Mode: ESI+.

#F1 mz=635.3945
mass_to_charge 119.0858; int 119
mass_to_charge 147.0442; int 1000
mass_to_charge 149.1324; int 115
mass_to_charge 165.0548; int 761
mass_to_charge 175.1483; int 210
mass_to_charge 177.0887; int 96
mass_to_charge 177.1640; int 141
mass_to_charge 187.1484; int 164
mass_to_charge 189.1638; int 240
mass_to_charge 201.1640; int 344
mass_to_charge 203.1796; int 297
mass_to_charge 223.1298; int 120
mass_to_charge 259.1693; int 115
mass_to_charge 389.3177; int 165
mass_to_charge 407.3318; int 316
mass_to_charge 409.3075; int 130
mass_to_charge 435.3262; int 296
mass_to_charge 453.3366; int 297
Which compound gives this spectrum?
C39H55O7+; most likely C39H54O7 as [M+H]+. No structure assigned. Confidence 0.96. Retention time: 7.6 min.
Fragment ions: m/z 453.3366 C30H45O3+ | m/z 435.3262 C30H43O2+ | m/z 407.3318 C29H43O+ | m/z 259.1693 C17H23O2+ | m/z 203.1796 C15H23+ | m/z 201.1640 C15H21+ | m/z 189.1638 C14H21+ | m/z 187.1484 C14H19+ | m/z 177.1640 C13H21+ | m/z 175.1483 C13H19+ | m/z 165.0548 C9H9O3+ | m/z 149.1324 C11H17+ | m/z 147.0442 C9H7O2+ | m/z 119.0858 C9H11+

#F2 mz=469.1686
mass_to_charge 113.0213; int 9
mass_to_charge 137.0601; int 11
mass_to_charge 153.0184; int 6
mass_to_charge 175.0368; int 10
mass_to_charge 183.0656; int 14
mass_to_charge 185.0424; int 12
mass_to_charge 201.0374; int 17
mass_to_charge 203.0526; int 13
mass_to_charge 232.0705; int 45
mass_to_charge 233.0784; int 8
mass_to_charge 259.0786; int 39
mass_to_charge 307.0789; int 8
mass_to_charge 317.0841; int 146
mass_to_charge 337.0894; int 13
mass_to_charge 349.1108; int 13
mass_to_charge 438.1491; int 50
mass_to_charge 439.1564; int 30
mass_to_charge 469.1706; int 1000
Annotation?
C20H30NaO11+; most likely C20H30O11 as [M+Na]+. No structure assigned. Confidence 0.98. Retention time: 3.8 min.
Fragment ions: m/z 469.1706 C20H30NaO11+ precursor | m/z 439.1564 C19H28NaO10+ | m/z 438.1491 C19H27NaO10+• | m/z 349.1108 C12H22NaO10+ | m/z 337.0894 C14H18NaO8+ | m/z 317.0841 C11H18NaO9+ | m/z 307.0789 C13H16NaO7+ | m/z 259.0786 C9H16NaO7+ | m/z 233.0784 C11H14NaO4+ | m/z 232.0705 C11H13NaO4+• | m/z 203.0526 C6H12NaO6+ | m/z 201.0374 C6H10NaO6+ | m/z 185.0424 C6H10NaO5+ | m/z 183.0656 C9H11O4+ | m/z 175.0368 C8H8NaO3+ | m/z 153.0184 C7H5O4+ | m/z 137.0601 C8H9O2+ | m/z 113.0213 C3H6NaO3+

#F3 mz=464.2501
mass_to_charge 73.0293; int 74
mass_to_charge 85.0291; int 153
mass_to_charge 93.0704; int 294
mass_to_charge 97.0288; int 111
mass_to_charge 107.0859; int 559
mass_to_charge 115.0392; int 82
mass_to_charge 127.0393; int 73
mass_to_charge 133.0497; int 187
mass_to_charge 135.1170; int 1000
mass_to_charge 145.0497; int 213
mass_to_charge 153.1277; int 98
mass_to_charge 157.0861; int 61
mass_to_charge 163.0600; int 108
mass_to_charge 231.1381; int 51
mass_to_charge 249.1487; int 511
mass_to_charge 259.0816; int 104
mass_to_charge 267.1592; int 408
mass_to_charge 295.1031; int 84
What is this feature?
C21H34O10, [M+NH4]+: [(1S,5R)-6,6-Dimethylbicyclo[3.1.1]hept-2-en-2-yl]methyl 6-O-alpha-L-arabinopyranosyl-beta-D-glucopyranoside or an isomer (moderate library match). CC1(C)C2CC=C(COC3OC(COC4OCC(O)C(O)C4O)C(O)C(O)C3O)C1C2. Retention time: 5.1 min.
Fragment ions: m/z 295.1031 C11H19O9+ | m/z 267.1592 C15H23O4+ | m/z 259.0816 C11H15O7+ | m/z 249.1487 C15H21O3+ | m/z 231.1381 C15H19O2+ | m/z 163.0600 C6H11O5+ | m/z 153.1277 C10H17O+ | m/z 145.0497 C6H9O4+ | m/z 135.1170 C10H15+ | m/z 133.0497 C5H9O4+ | m/z 127.0393 C6H7O3+ | m/z 115.0392 C5H7O3+ | m/z 107.0859 C8H11+ | m/z 97.0288 C5H5O2+ | m/z 93.0704 C7H9+ | m/z 85.0291 C4H5O2+ | m/z 73.0293 C3H5O2+

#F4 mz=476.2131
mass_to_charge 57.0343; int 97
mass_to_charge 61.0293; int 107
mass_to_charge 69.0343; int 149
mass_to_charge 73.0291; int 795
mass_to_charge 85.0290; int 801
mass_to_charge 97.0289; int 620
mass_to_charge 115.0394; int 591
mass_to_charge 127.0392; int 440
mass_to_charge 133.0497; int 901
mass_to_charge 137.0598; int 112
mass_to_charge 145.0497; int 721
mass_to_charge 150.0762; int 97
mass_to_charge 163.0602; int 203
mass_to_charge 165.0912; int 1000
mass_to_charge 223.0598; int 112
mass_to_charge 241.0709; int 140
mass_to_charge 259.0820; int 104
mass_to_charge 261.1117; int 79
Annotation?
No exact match. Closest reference: Phenylethyl primeveroside, OC1COC(OCC2OC(OCCc3ccccc3)C(O)C(O)C2O)C(O)C1O ([M+NH4]+ 434.2021), shifted by +42.0106 (+C2H2O). Formula C21H30O11, [M+NH4]+. Treat the relationship as a lead only. Retention time: 4.7 min.
Fragment ions: m/z 261.1117 C15H17O4+ | m/z 259.0820 C11H15O7+ | m/z 241.0709 C11H13O6+ | m/z 223.0598 C11H11O5+ | m/z 165.0912 C10H13O2+ | m/z 163.0602 C6H11O5+ | m/z 150.0762 C5H12NO4+ | m/z 145.0497 C6H9O4+ | m/z 133.0497 C5H9O4+ | m/z 127.0392 C6H7O3+ | m/z 115.0394 C5H7O3+ | m/z 97.0289 C5H5O2+ | m/z 85.0290 C4H5O2+ | m/z 73.0291 C3H5O2+ | m/z 69.0343 C4H5O+ | m/z 61.0293 C2H5O2+ | m/z 57.0343 C3H5O+

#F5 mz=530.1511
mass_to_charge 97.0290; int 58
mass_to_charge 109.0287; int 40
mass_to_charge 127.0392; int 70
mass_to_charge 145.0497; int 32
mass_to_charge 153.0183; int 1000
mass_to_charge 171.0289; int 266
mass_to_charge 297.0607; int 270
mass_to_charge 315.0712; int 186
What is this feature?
C22H28NO14+; most likely C22H24O14 as [M+NH4]+. No structure assigned. Confidence 0.99. Retention time: 3.5 min.
Fragment ions: m/z 315.0712 C13H15O9+ | m/z 297.0607 C13H13O8+ | m/z 171.0289 C7H7O5+ | m/z 153.0183 C7H5O4+ | m/z 127.0392 C6H7O3+ | m/z 97.0290 C5H5O2+

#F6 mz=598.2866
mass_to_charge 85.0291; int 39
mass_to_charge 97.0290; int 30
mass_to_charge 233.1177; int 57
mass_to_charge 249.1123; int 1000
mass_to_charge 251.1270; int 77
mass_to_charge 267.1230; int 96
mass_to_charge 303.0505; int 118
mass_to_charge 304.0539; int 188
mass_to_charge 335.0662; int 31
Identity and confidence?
C29H44NO12+; most likely C29H40O12 as [M+NH4]+. No structure assigned. Confidence 0.97. Retention time: 4.2 min.
Fragment ions: m/z 303.0505 C15H11O7+ | m/z 267.1230 C14H19O5+ | m/z 251.1270 C14H19O4+ | m/z 249.1123 C14H17O4+ | m/z 233.1177 C14H17O3+

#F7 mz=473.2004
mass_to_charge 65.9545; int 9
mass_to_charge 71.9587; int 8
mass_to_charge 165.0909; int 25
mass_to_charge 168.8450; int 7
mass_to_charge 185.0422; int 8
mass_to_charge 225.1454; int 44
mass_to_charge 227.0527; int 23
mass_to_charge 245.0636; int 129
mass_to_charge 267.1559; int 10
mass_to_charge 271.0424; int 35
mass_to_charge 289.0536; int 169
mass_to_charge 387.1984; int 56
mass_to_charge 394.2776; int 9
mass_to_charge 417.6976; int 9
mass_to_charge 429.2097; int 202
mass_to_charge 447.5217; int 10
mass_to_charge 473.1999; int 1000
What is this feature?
C20H34NaO11+; most likely C20H34O11 as [M+Na]+. No structure assigned. Confidence 0.98. Retention time: 5.9 min.
Fragment ions: m/z 473.1999 C20H34NaO11+ precursor | m/z 429.2097 C19H34NaO9+ | m/z 387.1984 C17H32NaO8+ | m/z 289.0536 C9H14NaO9+ | m/z 271.0424 C9H12NaO8+ | m/z 267.1559 C13H24NaO4+ | m/z 245.0636 C8H14NaO7+ | m/z 227.0527 C8H12NaO6+ | m/z 225.1454 C11H22NaO3+ | m/z 165.0909 C10H13O2+

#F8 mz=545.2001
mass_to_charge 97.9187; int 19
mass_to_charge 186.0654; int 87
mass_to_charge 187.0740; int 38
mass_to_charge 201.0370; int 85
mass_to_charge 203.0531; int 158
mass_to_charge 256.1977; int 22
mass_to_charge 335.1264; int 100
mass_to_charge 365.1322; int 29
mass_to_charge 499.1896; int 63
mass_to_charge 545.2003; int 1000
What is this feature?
C26H34NaO11+; most likely C26H34O11 as [M+Na]+. No structure assigned. Confidence 0.91. Retention time: 5.5 min.
Fragment ions: m/z 545.2003 C26H34NaO11+ precursor | m/z 335.1264 C19H20NaO4+ | m/z 203.0531 C6H12NaO6+ | m/z 201.0370 C6H10NaO6+ | m/z 187.0740 C10H12NaO2+ | m/z 186.0654 C10H11NaO2+•

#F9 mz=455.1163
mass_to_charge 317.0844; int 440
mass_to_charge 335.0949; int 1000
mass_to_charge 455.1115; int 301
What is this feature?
C18H24NaO12+; most likely C18H24O12 as [M+Na]+. No structure assigned. Confidence 0.99. Retention time: 3.9 min.
Chance of each structure for C18H24O12 [M+Na]+: O=C(OC1OC(COC2OCC(O)C(O)C2O)C(O)C(O)C1O)c1ccccc1O (in silico), p=14% | O=C(O)c1ccccc1OC1OC(COC2OCC(O)C(O)C2O)C(O)C(O)C1O (in silico), p=6% | other, p=80%
Fragment ions: m/z 455.1115 C18H24NaO12+ precursor | m/z 335.0949 C11H20NaO10+ | m/z 317.0844 C11H18NaO9+

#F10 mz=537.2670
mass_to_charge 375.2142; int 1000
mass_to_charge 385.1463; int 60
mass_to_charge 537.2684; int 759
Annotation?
Composition C26H42NaO10+; not identified further. Confidence 0.95. Retention time: 5.6 min.
Chance of each structure for C26H42O10 [M+Na]+: CC12CCC3C(CC(O)C4C(C)(C(=O)O)CCCC34C)(C1)OC2COC1OC(CO)C(O)C(O)C1O, p=14% | CC12CCC(O)C(C)(C(=O)OC3OC(CO)C(O)C(O)C3O)C1CCC13CC(CCC12)C(O)(CO)C3, p=4% | other, p=82%
Fragment ions: m/z 537.2684 C26H42NaO10+ precursor | m/z 385.1463 C16H26NaO9+ | m/z 375.2142 C20H32NaO5+

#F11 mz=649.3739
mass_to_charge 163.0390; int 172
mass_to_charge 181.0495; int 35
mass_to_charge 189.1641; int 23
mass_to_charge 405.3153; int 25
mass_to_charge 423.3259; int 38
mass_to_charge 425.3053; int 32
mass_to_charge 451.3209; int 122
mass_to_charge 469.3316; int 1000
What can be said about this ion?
C39H53O8+; most likely C39H52O8 as [M+H]+. No structure assigned. Confidence 0.94. Retention time: 7.8 min.
Fragment ions: m/z 469.3316 C30H45O4+ | m/z 451.3209 C30H43O3+ | m/z 163.0390 C9H7O3+

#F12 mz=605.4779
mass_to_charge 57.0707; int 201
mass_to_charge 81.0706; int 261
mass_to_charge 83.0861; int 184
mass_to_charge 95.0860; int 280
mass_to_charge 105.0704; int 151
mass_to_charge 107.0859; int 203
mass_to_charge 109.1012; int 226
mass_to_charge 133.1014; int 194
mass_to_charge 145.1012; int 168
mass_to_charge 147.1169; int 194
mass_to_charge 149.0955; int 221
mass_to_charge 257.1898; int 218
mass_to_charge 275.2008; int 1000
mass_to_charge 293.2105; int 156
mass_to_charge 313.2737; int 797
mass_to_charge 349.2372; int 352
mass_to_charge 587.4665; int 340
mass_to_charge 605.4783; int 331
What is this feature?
Composition C37H65O6+; not identified further. Confidence 0.94. Retention time: 7.4 min.
Fragment ions: m/z 605.4783 C37H65O6+ precursor | m/z 587.4665 C37H63O5+ | m/z 349.2372 C21H33O4+ | m/z 313.2737 C19H37O3+ | m/z 293.2105 C18H29O3+ | m/z 275.2008 C18H27O2+ | m/z 257.1898 C18H25O+ | m/z 149.0955 C10H13O+ | m/z 147.1169 C11H15+ | m/z 145.1012 C11H13+ | m/z 133.1014 C10H13+ | m/z 109.1012 C8H13+ | m/z 107.0859 C8H11+ | m/z 105.0704 C8H9+ | m/z 95.0860 C7H11+ | m/z 83.0861 C6H11+ | m/z 81.0706 C6H9+ | m/z 57.0707 C4H9+

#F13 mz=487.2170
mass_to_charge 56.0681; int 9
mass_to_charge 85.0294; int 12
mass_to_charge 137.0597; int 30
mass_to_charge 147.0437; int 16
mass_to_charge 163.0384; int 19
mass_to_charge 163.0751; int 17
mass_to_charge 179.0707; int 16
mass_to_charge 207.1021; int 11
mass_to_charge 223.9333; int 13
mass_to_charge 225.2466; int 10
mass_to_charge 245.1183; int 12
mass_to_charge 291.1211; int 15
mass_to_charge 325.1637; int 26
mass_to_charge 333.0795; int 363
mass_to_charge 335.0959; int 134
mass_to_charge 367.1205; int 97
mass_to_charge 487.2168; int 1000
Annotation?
C21H36NaO11+; most likely C21H36O11 as [M+Na]+. No structure assigned. Likely class: Fatty Acyls. Confidence 0.95. Retention time: 4.1 min.
Chance of each structure for C21H36O11 [M+Na]+: C=CC(C)(CCC=C(C)CO)OC1OC(COC2OCC(O)C(O)C2O)C(O)C(O)C1O, p=10% | C=CC(C)(CCC=C(C)CO)OC1OC(COC2OCC(O)(CO)C2O)C(O)C(O)C1O, p=5% | other, p=85%
Fragment ions: m/z 487.2168 C21H36NaO11+ precursor | m/z 367.1205 C12H24NaO11+ | m/z 335.0959 C11H20NaO10+ | m/z 333.0795 C11H18NaO10+ | m/z 325.1637 C15H26NaO6+ | m/z 291.1211 C14H20NaO5+ | m/z 179.0707 C10H11O3+ | m/z 163.0751 C10H11O2+ | m/z 163.0384 C9H7O3+ | m/z 147.0437 C9H7O2+ | m/z 137.0597 C8H9O2+

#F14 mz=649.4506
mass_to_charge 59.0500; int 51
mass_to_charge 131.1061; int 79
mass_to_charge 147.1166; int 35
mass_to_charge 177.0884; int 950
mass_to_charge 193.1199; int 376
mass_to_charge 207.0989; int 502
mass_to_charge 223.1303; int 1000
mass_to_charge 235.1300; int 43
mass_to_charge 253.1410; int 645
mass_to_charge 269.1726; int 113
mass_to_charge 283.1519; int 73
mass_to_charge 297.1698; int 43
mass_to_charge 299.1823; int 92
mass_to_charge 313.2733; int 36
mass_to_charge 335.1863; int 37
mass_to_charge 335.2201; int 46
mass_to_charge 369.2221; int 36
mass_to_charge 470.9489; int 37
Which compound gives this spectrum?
Unassigned. Retention time: 7.5 min.

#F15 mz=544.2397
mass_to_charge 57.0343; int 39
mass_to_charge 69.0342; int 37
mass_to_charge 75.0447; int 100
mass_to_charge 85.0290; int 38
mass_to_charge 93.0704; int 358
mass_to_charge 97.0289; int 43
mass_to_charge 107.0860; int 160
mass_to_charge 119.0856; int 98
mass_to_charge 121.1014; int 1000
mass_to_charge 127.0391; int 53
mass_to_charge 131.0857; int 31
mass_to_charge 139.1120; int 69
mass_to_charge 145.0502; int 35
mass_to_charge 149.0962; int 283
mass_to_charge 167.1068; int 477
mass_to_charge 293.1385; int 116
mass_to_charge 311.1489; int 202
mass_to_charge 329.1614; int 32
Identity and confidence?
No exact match. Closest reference: Eucalmaidin B, CC(C)(O)C1CC=C(C(=O)OCC2OC(Oc3c(O)cc(C(=O)O)cc3O)C(O)C(O)C2O)CC1 ([M+NH4]+ 516.2076), shifted by +28.0313 (+C2H4). Ion C25H38NO12+, neutral C25H34O12. The link is tentative. Retention time: 5.0 min.
Fragment ions: m/z 329.1614 C16H25O7+ | m/z 311.1489 C16H23O6+ | m/z 293.1385 C16H21O5+ | m/z 167.1068 C10H15O2+ | m/z 149.0962 C10H13O+ | m/z 145.0502 C6H9O4+ | m/z 139.1120 C9H15O+ | m/z 131.0857 C10H11+ | m/z 127.0391 C6H7O3+ | m/z 121.1014 C9H13+ | m/z 119.0856 C9H11+ | m/z 107.0860 C8H11+ | m/z 97.0289 C5H5O2+ | m/z 93.0704 C7H9+ | m/z 85.0290 C4H5O2+ | m/z 69.0342 C4H5O+ | m/z 57.0343 C3H5O+

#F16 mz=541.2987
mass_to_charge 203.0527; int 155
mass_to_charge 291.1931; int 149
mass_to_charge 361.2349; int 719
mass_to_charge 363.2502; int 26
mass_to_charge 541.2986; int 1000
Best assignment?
Composition C26H46NaO10+; not identified further. This ion alone may not settle the call. Confidence 0.95. Retention time: 5.1 min.
Fragment ions: m/z 541.2986 C26H46NaO10+ precursor | m/z 361.2349 C20H34NaO4+ | m/z 291.1931 C16H28NaO3+ | m/z 203.0527 C6H12NaO6+

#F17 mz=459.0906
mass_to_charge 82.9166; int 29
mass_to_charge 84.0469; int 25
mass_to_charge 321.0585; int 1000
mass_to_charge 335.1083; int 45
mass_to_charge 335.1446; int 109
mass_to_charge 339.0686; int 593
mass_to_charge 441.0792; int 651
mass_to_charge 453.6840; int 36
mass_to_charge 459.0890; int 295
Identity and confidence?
C20H20NaO11+; most likely C20H20O11 as [M+Na]+. No structure assigned. Confidence 0.98. Retention time: 5.7 min.
Fragment ions: m/z 459.0890 C20H20NaO11+ precursor | m/z 441.0792 C20H18NaO10+ | m/z 339.0686 C13H16NaO9+ | m/z 321.0585 C13H14NaO8+

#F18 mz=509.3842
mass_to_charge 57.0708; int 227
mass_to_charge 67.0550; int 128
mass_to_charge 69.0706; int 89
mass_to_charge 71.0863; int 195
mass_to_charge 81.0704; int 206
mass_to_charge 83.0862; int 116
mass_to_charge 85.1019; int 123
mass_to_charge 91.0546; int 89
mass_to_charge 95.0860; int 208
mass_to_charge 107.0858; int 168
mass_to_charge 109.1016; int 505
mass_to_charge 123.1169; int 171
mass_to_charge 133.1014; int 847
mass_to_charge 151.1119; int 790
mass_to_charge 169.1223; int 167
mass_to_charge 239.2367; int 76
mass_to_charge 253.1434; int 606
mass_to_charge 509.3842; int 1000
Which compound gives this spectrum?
C30H53O6+; most likely C30H52O6 as [M+H]+. No structure assigned. Confidence 0.81. Retention time: 7.6 min.
Fragment ions: m/z 509.3842 C30H53O6+ precursor | m/z 253.1434 C14H21O4+ | m/z 239.2367 C16H31O+ | m/z 169.1223 C10H17O2+ | m/z 151.1119 C10H15O+ | m/z 133.1014 C10H13+ | m/z 123.1169 C9H15+ | m/z 109.1016 C8H13+ | m/z 107.0858 C8H11+ | m/z 95.0860 C7H11+ | m/z 91.0546 C7H7+ | m/z 85.1019 C6H13+ | m/z 83.0862 C6H11+ | m/z 81.0704 C6H9+ | m/z 71.0863 C5H11+ | m/z 69.0706 C5H9+ | m/z 67.0550 C5H7+ | m/z 57.0708 C4H9+

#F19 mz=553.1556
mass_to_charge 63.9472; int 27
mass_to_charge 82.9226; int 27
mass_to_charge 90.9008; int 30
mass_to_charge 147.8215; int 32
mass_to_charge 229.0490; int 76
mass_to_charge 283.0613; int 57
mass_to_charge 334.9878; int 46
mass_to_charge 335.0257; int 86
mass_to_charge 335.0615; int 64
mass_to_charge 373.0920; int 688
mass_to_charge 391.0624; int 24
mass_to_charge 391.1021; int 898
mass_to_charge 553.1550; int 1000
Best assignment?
Ion formula probably C25H29O14+. Confidence 0.65. Retention time: 1.9 min.
Fragment ions: m/z 553.1550 C25H29O14+ precursor | m/z 391.1021 C19H19O9+ | m/z 373.0920 C19H17O8+ | m/z 335.0615 C12H15O11+ | m/z 335.0257 C11H11O12+ | m/z 334.9878 C10H7O13+ | m/z 283.0613 C16H11O5+ | m/z 229.0490 C13H9O4+

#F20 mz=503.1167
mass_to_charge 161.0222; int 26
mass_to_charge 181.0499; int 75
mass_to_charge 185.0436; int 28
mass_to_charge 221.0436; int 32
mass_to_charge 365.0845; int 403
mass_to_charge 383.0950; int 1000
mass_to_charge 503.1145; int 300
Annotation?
C22H24NaO12+; most likely C22H24O12 as [M+Na]+. No structure assigned. Likely class: Tannins. Confidence 0.99. Retention time: 5.0 min.
Chance of each structure for C22H24O12 [M+Na]+: COc1cc(C(=O)OCC2OC(Oc3ccccc3C(=O)O)C(O)C(O)C2O)cc(OC)c1O (in silico), p=15% | other, p=85%
Fragment ions: m/z 503.1145 C22H24NaO12+ precursor | m/z 383.0950 C15H20NaO10+ | m/z 365.0845 C15H18NaO9+ | m/z 181.0499 C9H9O4+

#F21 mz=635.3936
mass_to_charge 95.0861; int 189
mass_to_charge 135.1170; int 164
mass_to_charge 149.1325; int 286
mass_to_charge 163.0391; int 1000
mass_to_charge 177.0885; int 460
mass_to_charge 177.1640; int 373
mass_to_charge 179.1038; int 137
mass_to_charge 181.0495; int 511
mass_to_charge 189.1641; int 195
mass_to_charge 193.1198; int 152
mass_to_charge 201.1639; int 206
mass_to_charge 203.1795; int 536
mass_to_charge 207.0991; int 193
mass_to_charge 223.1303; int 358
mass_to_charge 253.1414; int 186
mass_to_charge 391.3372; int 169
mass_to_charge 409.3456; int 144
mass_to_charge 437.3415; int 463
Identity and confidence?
C39H55O7+; most likely C39H54O7 as [M+H]+. No structure assigned. Confidence 0.96. Retention time: 8.2 min.
Fragment ions: m/z 437.3415 C30H45O2+ | m/z 409.3456 C29H45O+ | m/z 391.3372 C29H43+ | m/z 203.1795 C15H23+ | m/z 201.1639 C15H21+ | m/z 189.1641 C14H21+ | m/z 181.0495 C9H9O4+ | m/z 177.1640 C13H21+ | m/z 163.0391 C9H7O3+ | m/z 149.1325 C11H17+ | m/z 135.1170 C10H15+ | m/z 95.0861 C7H11+

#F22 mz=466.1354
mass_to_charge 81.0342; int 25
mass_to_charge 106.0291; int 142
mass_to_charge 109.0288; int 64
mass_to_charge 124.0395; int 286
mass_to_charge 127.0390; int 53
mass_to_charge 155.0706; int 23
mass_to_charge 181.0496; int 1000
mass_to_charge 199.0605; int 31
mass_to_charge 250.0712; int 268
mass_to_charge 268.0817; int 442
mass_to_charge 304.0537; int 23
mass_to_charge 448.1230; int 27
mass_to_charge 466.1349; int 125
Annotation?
C21H24NO11+; most likely C21H23NO11 as [M+H]+. No structure assigned. Confidence 0.99. Retention time: 3.7 min.
Fragment ions: m/z 466.1349 C21H24NO11+ precursor | m/z 268.0817 C12H14NO6+ | m/z 250.0712 C12H12NO5+ | m/z 181.0496 C9H9O4+ | m/z 127.0390 C6H7O3+ | m/z 124.0395 C6H6NO2+ | m/z 109.0288 C6H5O2+ | m/z 106.0291 C6H4NO+

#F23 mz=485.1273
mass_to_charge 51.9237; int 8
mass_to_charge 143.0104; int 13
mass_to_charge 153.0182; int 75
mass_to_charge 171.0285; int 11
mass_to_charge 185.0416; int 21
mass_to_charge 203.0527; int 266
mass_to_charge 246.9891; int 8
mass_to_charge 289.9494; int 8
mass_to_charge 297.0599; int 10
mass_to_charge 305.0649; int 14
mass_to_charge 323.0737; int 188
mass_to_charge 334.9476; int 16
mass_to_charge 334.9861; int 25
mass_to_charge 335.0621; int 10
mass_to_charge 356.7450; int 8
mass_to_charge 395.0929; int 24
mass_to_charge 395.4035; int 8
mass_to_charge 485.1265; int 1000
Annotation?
[M+Na]+ of C19H26O13: O=C(OCC1OC(OC2(CO)OC(CO)C(O)C2O)C(O)C(O)C1O)c1ccc(O)cc1, or an isomer much like it. Confidence 0.90. Retention time: 3.2 min.
Fragment ions: m/z 485.1265 C19H26NaO13+ precursor | m/z 334.9861 C8H8NaO13+ | m/z 323.0737 C13H16NaO8+ | m/z 305.0649 C13H14NaO7+ | m/z 203.0527 C6H12NaO6+ | m/z 185.0416 C6H10NaO5+ | m/z 171.0285 C7H7O5+ | m/z 153.0182 C7H5O4+ | m/z 143.0104 C7H4NaO2+

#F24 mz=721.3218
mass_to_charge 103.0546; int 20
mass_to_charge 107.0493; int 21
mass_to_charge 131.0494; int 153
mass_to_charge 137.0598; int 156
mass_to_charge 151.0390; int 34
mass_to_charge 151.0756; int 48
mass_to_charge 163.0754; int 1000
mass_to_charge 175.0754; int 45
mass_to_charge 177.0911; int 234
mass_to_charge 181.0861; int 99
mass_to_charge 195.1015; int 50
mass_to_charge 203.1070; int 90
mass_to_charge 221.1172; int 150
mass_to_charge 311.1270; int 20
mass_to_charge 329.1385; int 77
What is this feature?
Composition C40H49O12+; not identified further. Confidence 0.96. Retention time: 4.1 min.
Chance of each structure: Dihydrodehydrodiconiferyl alcohol, COc1cc(C2Oc3c(OC)cc(CCCO)cc3C2CO)ccc1O as [2M+H]+, p=12% | COc1cc(CC(CO)C(COCC2C(c3ccc(O)c(OC)c3)OC(c3ccc(O)c(OC)c3)C2CO)Cc2ccc(O)c(OC)c2)ccc1O as [M+H]+, p=8% | other, p=80%
Fragment ions: m/z 329.1385 C19H21O5+ | m/z 221.1172 C13H17O3+ | m/z 203.1070 C13H15O2+ | m/z 195.1015 C11H15O3+ | m/z 181.0861 C10H13O3+ | m/z 177.0911 C11H13O2+ | m/z 175.0754 C11H11O2+ | m/z 163.0754 C10H11O2+ | m/z 151.0756 C9H11O2+ | m/z 137.0598 C8H9O2+ | m/z 131.0494 C9H7O+

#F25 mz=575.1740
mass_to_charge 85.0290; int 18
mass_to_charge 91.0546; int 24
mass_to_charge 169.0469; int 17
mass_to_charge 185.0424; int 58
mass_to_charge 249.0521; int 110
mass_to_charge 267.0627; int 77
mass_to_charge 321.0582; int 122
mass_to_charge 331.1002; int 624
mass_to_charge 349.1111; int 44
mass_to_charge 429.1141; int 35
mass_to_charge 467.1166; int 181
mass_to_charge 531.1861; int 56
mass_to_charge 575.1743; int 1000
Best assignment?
[M+Na]+ of C26H32O13: benzyl 2-neohesperidosyloxy-6-hydroxybenzoate, CC1OC(OC2C(Oc3cccc(O)c3C(=O)OCc3ccccc3)OC(CO)C(O)C2O)C(O)C(O)C1O, or an isomer much like it. Confidence 0.92. Retention time: 4.8 min.
Chance of each structure for C26H32O13 [M+Na]+: benzyl 2-neohesperidosyloxy-6-hydroxybenzoate, CC1OC(OC2C(Oc3cccc(O)c3C(=O)OCc3ccccc3)OC(CO)C(O)C2O)C(O)C(O)C1O, p=50% | CC1OC(OC2C(O)C(CO)OC(Oc3cccc(O)c3C(=O)OCc3ccccc3)C2O)C(O)C(O)C1O, p=3% | other, p=47%
Fragment ions: m/z 575.1743 C26H32NaO13+ precursor | m/z 531.1861 C25H32NaO11+ | m/z 467.1166 C19H24NaO12+ | m/z 429.1141 C20H22NaO9+ | m/z 349.1111 C12H22NaO10+ | m/z 331.1002 C12H20NaO9+ | m/z 321.0582 C13H14NaO8+ | m/z 267.0627 C14H12NaO4+ | m/z 249.0521 C14H10NaO3+ | m/z 185.0424 C6H10NaO5+

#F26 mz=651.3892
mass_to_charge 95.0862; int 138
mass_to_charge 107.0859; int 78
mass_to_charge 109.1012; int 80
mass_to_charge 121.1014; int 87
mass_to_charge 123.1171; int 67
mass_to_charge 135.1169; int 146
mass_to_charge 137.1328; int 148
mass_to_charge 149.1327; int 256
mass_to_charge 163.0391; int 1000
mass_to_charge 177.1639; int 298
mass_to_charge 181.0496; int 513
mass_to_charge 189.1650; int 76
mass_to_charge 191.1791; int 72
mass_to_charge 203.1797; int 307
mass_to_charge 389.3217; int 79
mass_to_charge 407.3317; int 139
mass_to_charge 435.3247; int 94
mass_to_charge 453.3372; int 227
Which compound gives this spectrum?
C39H55O8+; most likely C39H54O8 as [M+H]+. No structure assigned. Confidence 0.94. Retention time: 7.6 min.
Fragment ions: m/z 453.3372 C30H45O3+ | m/z 435.3247 C30H43O2+ | m/z 407.3317 C29H43O+ | m/z 389.3217 C29H41+ | m/z 203.1797 C15H23+ | m/z 191.1791 C14H23+ | m/z 189.1650 C14H21+ | m/z 181.0496 C9H9O4+ | m/z 177.1639 C13H21+ | m/z 163.0391 C9H7O3+ | m/z 149.1327 C11H17+ | m/z 137.1328 C10H17+ | m/z 135.1169 C10H15+ | m/z 123.1171 C9H15+ | m/z 121.1014 C9H13+ | m/z 109.1012 C8H13+ | m/z 107.0859 C8H11+ | m/z 95.0862 C7H11+

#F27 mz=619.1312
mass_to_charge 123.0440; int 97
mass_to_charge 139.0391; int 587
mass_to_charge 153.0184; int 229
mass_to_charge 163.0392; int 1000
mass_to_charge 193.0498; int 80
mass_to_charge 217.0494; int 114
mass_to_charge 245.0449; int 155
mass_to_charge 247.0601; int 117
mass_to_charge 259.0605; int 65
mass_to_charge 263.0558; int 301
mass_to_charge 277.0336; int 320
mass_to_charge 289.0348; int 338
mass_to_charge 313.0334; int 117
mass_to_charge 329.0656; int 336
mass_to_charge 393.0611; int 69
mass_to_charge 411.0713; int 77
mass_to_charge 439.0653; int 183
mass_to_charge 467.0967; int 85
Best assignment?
C28H27O16+; most likely C28H26O16 as [M+H]+. No structure assigned. Confidence 0.93. Retention time: 1.9 min.
Fragment ions: m/z 467.0967 C24H19O10+ | m/z 439.0653 C22H15O10+ | m/z 411.0713 C21H15O9+ | m/z 393.0611 C21H13O8+ | m/z 329.0656 C17H13O7+ | m/z 313.0334 C16H9O7+ | m/z 289.0348 C14H9O7+ | m/z 277.0336 C13H9O7+ | m/z 263.0558 C13H11O6+ | m/z 259.0605 C14H11O5+ | m/z 247.0601 C13H11O5+ | m/z 245.0449 C13H9O5+ | m/z 217.0494 C12H9O4+ | m/z 193.0498 C10H9O4+ | m/z 163.0392 C9H7O3+ | m/z 153.0184 C7H5O4+ | m/z 139.0391 C7H7O3+ | m/z 123.0440 C7H7O2+

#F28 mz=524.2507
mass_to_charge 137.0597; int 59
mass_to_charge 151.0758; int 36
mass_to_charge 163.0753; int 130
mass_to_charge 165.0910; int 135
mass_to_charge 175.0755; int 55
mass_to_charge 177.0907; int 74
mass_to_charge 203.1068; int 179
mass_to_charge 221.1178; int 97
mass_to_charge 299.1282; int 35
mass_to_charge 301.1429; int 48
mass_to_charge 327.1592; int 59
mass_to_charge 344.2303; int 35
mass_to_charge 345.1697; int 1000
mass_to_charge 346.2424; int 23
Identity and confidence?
C26H38NO10+; most likely C26H34O10 as [M+NH4]+. No structure assigned. Confidence 0.99. Retention time: 5.3 min.
Fragment ions: m/z 345.1697 C20H25O5+ | m/z 327.1592 C20H23O4+ | m/z 301.1429 C18H21O4+ | m/z 221.1178 C13H17O3+ | m/z 203.1068 C13H15O2+ | m/z 177.0907 C11H13O2+ | m/z 175.0755 C11H11O2+ | m/z 165.0910 C10H13O2+ | m/z 163.0753 C10H11O2+ | m/z 137.0597 C8H9O2+

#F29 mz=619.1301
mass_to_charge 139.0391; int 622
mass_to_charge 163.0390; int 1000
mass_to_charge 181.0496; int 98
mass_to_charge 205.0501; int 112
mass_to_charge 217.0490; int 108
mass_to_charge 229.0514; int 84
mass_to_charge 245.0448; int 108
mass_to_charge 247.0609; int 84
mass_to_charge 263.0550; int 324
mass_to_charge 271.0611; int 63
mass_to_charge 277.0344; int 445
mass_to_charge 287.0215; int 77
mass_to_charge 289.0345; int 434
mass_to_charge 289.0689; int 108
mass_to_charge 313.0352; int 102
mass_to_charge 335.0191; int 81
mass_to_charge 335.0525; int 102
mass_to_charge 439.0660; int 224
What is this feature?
C28H27O16+; most likely C28H26O16 as [M+H]+. No structure assigned. Confidence 0.95. Retention time: 2.3 min.
Fragment ions: m/z 439.0660 C22H15O10+ | m/z 313.0352 C16H9O7+ | m/z 289.0345 C14H9O7+ | m/z 277.0344 C13H9O7+ | m/z 271.0611 C15H11O5+ | m/z 263.0550 C13H11O6+ | m/z 247.0609 C13H11O5+ | m/z 245.0448 C13H9O5+ | m/z 217.0490 C12H9O4+ | m/z 205.0501 C11H9O4+ | m/z 181.0496 C9H9O4+ | m/z 163.0390 C9H7O3+ | m/z 139.0391 C7H7O3+

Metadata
Organism or sample type: Quercus rubra
Instrument: Orbitrap Fusion
Material: stem
Setting: botanical garden, adult live plants
Dataset: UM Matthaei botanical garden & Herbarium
